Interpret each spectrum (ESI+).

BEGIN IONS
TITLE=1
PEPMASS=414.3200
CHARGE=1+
60.0813 233 C3H10N+
67.0546 162 C5H7+
69.0702 211 C5H9+
81.0700 389 C6H9+
83.0857 172 C6H11+
85.0286 174 C4H5O2+
95.0855 691 C7H11+
97.1012 244 C7H13+
107.0856 71 C8H11+
109.1012 330 C8H13+
111.1167 183 C8H15+
119.0855 639 C9H11+
121.1010 87
123.1167 218 C9H15+
137.1324 153 C10H17+
147.1170 81 C11H15+
149.1322 65 C11H17+
161.1325 89 C12H17+
193.1953 116 C14H25+
201.1632 59 C15H21+
211.2055 162 C14H27O+
414.3208 999 C23H44NO5+ precursor
END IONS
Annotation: The ion is C23H44NO5+. Confidence 1.00. RT = 296 s

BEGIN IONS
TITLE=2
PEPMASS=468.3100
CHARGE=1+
81.0700 371 C6H9+
93.0699 261 C7H9+
95.0855 774 C7H11+
104.1070 903 C5H14NO+
107.0856 442 C8H11+
109.1012 436 C8H13+
111.0805 253 C7H11O+
119.0856 346 C9H11+
121.1012 334
133.1010 323
135.1168 303 C10H15+
145.1013 250 C11H13+
147.1167 301 C11H15+
149.1325 306 C11H17+
159.1170 322 C12H15+
161.1325 327 C12H17+
173.1324 323 C13H17+
175.1480 295 C13H19+
184.0733 999 C5H15NO4P+
187.1481 235 C14H19+
189.1638 230 C14H21+
415.3227 299
END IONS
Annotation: Lipid: LPC 14:0 (C22H46NO7P, [M+H]+). The spectrum gives chain length, not branching or attachment site. RT = 295 s

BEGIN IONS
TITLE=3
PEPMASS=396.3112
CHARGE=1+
55.0547 47 C4H7+
60.0812 161 C3H10N+
67.0546 58 C5H7+
69.0702 98 C5H9+
71.0859 55 C5H11+
81.0701 86 C6H9+
83.0859 56 C6H11+
85.0285 999 C4H5O2+
86.0317 37
93.0698 40
95.0855 93 C7H11+
97.1011 42 C7H13+
99.0804 44 C6H11O+
109.1014 60 C8H13+
119.0853 38
121.1009 42
133.1010 42
135.1166 41 C10H15+
147.1166 42 C11H15+
161.1328 40 C12H17+
379.3139 322
396.3112 521 C23H42NO4+ precursor
END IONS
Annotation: The ion is C23H42NO4+. Class: Fatty Acyls. Confidence 1.00. RT = 301 s

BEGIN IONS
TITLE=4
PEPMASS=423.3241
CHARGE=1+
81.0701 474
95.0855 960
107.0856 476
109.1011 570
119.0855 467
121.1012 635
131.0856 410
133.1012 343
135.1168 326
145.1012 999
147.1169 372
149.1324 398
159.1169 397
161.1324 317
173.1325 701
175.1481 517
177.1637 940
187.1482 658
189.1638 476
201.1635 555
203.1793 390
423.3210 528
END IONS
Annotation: Not annotated. RT = 303 s

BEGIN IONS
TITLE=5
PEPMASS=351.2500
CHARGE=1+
67.0546 495 C5H7+
69.0702 359 C5H9+
71.0858 515 C5H11+
79.0544 352 C6H7+
81.0701 697 C6H9+
89.0595 286
93.0699 577 C7H9+
95.0490 375 C6H7O+
95.0855 579 C7H11+
97.1012 283 C7H13+
99.0802 304 C6H11O+
107.0856 448 C8H11+
109.1011 324 C8H13+
121.1014 289
133.1010 395
135.1164 324 C10H15+
147.1163 290 C11H15+
151.1118 776 C10H15O+
277.2167 515 C18H29O2+
292.2265 301
293.2111 369 C18H29O3+
351.2508 999 C21H35O4+ precursor
END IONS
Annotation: C21H35O4+; most likely C21H34O4 as [M+H]+. No structure assigned. Confidence 0.94. RT = 307 s

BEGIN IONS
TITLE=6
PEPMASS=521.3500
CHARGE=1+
55.0548 337 C4H7+
67.0546 459 C5H7+
69.0702 422 C5H9+
71.0858 560 C5H11+
79.0544 381 C6H7+
81.0700 944 C6H9+
83.0856 369 C6H11+
85.0285 768 C4H5O2+
93.0699 568 C7H9+
95.0856 999 C7H11+
97.1011 564 C7H13+
99.0803 405 C6H11O+
105.0698 421 C8H9+
107.0853 496 C8H11+
109.1013 637 C8H13+
119.0854 467 C9H11+
121.1013 557
123.0437 690 C7H7O2+
125.0961 419 C8H13O+
133.1008 427
147.1164 353 C11H15+
361.2750 348 C23H37O3+
END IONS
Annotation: The ion is C30H49O7+. This ion alone may not settle the call. Confidence 0.91. RT = 295 s

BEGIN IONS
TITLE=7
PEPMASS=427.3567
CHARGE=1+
81.0700 665 C6H9+
93.0699 347 C7H9+
95.0855 999 C7H11+
105.0699 418 C8H9+
107.0855 709 C8H11+
109.1012 843 C8H13+
119.0855 668 C9H11+
121.1011 617
133.1011 442
135.1166 542 C10H15+
145.1010 419 C11H13+
147.1169 434 C11H15+
149.1325 419 C11H17+
159.1168 465 C12H15+
161.1325 637 C12H17+
163.1482 306 C12H19+
175.1479 489 C13H19+
177.1636 444 C13H21+
189.1636 336 C14H21+
201.1637 568 C15H21+
215.1797 309 C16H23+
219.1743 444 C15H23O+
END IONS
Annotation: The ion is C29H47O2+. Class: Prenol lipids. Confidence 1.00. RT = 306 s

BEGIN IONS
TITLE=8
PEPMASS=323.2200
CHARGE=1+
55.0547 54 C4H7+
57.0704 45 C4H9+
62.0605 117
67.0546 54 C5H7+
69.0702 58 C5H9+
71.0858 39
81.0700 108 C6H9+
83.0857 50 C6H11+
93.0698 57 C7H9+
95.0855 91 C7H11+
107.0853 51 C8H11+
109.1012 60 C8H13+
111.0440 49 C6H7O2+
121.1009 41
123.0440 999 C7H7O2+
124.0474 49
133.1009 42
163.0753 63 C10H11O2+
277.2157 51 C18H29O2+
305.2105 519 C19H29O3+
306.2137 121
323.2188 137 C19H31O4+ precursor
END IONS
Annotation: The ion is C19H31O4+. Confidence 1.00. RT = 296 s

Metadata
Sample origin: Mus musculus
Mass spectrometer: Q Exactive
Preparation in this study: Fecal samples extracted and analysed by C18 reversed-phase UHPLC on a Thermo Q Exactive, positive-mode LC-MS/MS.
Time: before sleep disruption
Method: C18 RP UHPLC, Q Exactive, positive mode
Treatment: sleep disruption
Strain: C57BL/6N
Medium: regular chow diet
Material: feces
Latitude and longitude as deposited: 42.06 N, 87.67 W
Dataset: ONR MouseStudy
